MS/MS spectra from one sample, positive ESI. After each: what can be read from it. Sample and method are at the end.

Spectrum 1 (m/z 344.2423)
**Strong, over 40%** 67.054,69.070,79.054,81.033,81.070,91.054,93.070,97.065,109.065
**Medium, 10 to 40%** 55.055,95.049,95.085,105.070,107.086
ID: Likely formula C18H30O5 ([M+NH4]+, ion C18H34NO5+). Retention time: 160 s.

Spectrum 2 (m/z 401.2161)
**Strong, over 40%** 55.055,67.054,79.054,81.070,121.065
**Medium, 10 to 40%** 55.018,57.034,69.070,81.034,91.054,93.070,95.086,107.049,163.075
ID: Best ion formula, uncertain: C20H33O8+. Retention time: 160 s.

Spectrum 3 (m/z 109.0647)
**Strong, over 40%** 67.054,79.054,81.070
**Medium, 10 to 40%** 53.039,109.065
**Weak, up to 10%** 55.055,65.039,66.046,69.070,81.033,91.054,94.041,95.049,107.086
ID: The ion is C7H9O+. May be an in-source fragment of scan 1. Retention time: 161 s.

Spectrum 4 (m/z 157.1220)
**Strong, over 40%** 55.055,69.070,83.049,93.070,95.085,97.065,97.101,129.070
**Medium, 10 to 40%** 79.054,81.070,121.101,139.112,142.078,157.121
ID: The ion is C9H17O2+. Retention time: 161 s.

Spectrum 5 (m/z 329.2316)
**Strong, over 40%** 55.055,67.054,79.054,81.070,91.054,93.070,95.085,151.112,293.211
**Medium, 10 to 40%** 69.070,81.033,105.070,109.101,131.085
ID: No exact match. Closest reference: Sterebin A, CC(=O)C=CC1C(C)(O)C(O)C(O)C2C(C)(C)CCCC21C ([M+H]+ 311.2217), shifted by +18.0106 (+H2O). That gives C18H33O5+. The scaffold is a hypothesis. Retention time: 161 s.

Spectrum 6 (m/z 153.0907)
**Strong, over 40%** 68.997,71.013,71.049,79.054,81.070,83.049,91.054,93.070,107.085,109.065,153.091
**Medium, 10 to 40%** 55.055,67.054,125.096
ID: The ion is C9H13O2+. Retention time: 162 s.

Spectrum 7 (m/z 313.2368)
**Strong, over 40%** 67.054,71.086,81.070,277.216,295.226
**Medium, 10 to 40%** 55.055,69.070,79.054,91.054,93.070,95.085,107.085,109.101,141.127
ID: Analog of FA 18:3;O; mass difference +18.0106, +H2O. Ion formula C18H33O4+. Likely change: water added: a hydrated form, or a less dehydrated ion of the same compound. Treat the relationship as a lead only. Retention time: 162 s.

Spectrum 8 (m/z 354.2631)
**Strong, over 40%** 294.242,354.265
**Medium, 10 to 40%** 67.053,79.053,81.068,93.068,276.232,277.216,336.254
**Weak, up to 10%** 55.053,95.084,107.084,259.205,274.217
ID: The ion is C20H36NO4+. This ion alone may not settle the call. Retention time: 163 s.

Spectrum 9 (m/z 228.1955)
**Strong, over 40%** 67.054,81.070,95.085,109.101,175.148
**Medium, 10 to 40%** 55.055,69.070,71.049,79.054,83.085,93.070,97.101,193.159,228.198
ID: The ion is C13H26NO2+. Retention time: 163 s.

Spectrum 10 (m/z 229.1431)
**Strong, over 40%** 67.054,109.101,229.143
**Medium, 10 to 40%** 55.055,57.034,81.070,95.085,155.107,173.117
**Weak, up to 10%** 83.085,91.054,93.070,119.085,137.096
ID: The ion is C12H21O4+. Retention time: 163 s.

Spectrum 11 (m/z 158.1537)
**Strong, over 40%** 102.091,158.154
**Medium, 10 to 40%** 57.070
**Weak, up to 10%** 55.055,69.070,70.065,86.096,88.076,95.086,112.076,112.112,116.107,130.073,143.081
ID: Likely formula C9H19NO ([M+H]+, ion C9H20NO+). Retention time: 164 s.
Structure candidates for C9H19NO [M+H]+, most likely first: N,N-dibutylformamide, CCCCN(C=O)CCCC 12%; N-(2-methylpropyl)pentanamide, CCCCC(=O)NCC(C)C 4%; none of these 84%

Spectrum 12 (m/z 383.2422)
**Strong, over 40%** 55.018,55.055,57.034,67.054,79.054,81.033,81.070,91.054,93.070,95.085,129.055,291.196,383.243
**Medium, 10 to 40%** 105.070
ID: Precursor ion composition C21H35O6+; no structure assigned. Retention time: 164 s.

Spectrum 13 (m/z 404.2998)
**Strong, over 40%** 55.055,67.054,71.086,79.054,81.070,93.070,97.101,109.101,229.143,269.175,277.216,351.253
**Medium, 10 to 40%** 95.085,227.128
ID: Likely formula C21H38O6 ([M+NH4]+, ion C21H42NO6+). Retention time: 164 s.

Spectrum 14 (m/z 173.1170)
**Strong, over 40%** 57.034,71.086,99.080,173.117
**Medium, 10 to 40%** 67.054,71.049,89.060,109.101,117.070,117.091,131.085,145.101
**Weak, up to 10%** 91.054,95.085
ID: The ion is C9H17O3+. Retention time: 165 s.

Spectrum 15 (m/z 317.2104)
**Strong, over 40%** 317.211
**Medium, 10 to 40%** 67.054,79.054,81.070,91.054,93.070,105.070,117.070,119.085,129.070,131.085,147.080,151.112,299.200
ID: The ion is C20H29O3+. Retention time: 166 s.

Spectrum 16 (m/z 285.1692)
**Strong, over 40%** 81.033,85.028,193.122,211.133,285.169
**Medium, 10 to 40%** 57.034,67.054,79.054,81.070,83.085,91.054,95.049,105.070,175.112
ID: The ion is C15H25O5+. Class: Fatty Acyls. Retention time: 166 s.

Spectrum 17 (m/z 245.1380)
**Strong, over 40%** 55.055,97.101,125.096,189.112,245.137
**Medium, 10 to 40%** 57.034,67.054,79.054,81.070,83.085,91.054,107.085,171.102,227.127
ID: Formula only (level 4): ion C12H21O5+; adduct uncertain. Retention time: 167 s.

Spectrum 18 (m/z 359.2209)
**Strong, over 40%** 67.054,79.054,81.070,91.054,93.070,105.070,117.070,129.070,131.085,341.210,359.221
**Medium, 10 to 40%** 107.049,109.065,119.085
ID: Likely formula C22H30O4 ([M+H]+, ion C22H31O4+). Retention time: 167 s.
Structure candidates for C22H30O4 [M+H]+, most likely first: Canrenoic acid, CC12CCC(=O)C=C1C=CC1C2CCC2(C)C1CCC2(O)CCC(=O)O 19%; none of these 81%

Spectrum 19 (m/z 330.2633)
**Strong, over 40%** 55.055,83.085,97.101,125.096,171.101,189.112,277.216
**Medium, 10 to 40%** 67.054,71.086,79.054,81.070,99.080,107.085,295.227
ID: The ion is C18H36NO4+. Class: Fatty Acyls. Retention time: 167 s.

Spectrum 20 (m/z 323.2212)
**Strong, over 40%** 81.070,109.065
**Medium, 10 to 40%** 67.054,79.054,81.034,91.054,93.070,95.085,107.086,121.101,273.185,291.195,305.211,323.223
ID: The ion is C19H31O4+. Retention time: 168 s.

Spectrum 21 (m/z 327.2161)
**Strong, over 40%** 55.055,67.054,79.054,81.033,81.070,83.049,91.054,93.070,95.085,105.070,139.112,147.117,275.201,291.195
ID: Level 3: related to FA 18:3;O, with +O2 (+31.9898 Da). That gives C18H30O5 ([M+H]+). The link is tentative. Retention time: 168 s.

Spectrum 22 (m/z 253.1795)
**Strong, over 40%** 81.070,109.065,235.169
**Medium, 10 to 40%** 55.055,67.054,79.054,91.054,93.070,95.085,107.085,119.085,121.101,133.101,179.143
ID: The ion is C15H25O3+. Retention time: 169 s.

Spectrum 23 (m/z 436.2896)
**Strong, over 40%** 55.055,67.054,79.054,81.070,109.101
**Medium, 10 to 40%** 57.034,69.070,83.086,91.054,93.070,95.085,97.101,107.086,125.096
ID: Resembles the [M+NH4]+ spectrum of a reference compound (CC(O)C=CC1C(C)C(OC2OC(CO)C(O)C(O)C2O)C(O)CC1(C)C, m/z 408.2592); the precursor differs by +C2H4. So [M+NH4]+ of C21H38O8. Treat the relationship as a lead only. Retention time: 169 s.

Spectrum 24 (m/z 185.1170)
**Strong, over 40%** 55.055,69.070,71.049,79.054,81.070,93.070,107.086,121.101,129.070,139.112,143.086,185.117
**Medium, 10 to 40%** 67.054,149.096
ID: Likely formula C10H16O3 ([M+H]+, ion C10H17O3+). Retention time: 169 s.

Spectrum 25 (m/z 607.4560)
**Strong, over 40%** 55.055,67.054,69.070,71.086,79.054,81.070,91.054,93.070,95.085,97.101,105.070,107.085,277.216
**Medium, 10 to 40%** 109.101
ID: Best ion formula, uncertain: C36H63O7+. This ion alone may not settle the call. Retention time: 169 s.

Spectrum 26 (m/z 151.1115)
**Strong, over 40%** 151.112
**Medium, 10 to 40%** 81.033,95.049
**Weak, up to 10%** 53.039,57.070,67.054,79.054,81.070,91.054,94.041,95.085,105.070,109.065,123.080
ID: The ion is C10H15O+. Retention time: 170 s.

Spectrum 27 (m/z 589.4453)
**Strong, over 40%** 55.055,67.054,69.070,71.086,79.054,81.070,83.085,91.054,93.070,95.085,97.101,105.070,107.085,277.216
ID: The ion is C36H61O6+. Retention time: 170 s.

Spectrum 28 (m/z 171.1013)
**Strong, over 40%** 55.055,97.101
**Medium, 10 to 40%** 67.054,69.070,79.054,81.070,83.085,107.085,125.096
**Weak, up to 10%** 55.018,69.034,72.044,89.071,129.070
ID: The ion is C9H15O3+. Retention time: 170 s.

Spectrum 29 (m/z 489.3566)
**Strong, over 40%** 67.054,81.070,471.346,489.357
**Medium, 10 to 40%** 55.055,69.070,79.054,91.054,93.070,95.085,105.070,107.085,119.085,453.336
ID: The ion is C30H49O5+. Retention time: 171 s.

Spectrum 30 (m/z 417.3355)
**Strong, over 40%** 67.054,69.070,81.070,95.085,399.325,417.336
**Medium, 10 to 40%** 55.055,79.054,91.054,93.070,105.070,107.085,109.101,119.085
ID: The ion is C27H45O3+. Retention time: 171 s.

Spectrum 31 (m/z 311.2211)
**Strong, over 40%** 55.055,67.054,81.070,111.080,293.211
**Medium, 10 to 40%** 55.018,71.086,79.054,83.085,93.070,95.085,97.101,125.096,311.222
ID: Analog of FA 18:2;O; mass difference +13.9793, +O -H2. That gives C18H30O4 ([M+H]+). The formula is firmer than the structure. Retention time: 171 s.

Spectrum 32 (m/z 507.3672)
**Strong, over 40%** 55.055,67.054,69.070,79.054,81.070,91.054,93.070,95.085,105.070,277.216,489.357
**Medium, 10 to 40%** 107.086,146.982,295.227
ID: The ion is C30H51O6+. Retention time: 171 s.

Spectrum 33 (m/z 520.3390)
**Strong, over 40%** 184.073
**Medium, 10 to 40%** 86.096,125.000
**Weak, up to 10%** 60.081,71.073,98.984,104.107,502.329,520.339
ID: Fragments are those of a lysophosphatidylcholine. Mass fits LPC 18:2, C26H50NO7P, as [M+H]+. Double-bond position and branching are not determined. Retention time: 172 s.

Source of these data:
Species: Mus musculus
Acquired on: Q Exactive
Preparation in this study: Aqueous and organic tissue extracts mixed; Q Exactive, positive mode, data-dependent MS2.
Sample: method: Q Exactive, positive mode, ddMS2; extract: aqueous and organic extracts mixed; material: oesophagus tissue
Study: Mice GIMap Oesophagus Positive
Repository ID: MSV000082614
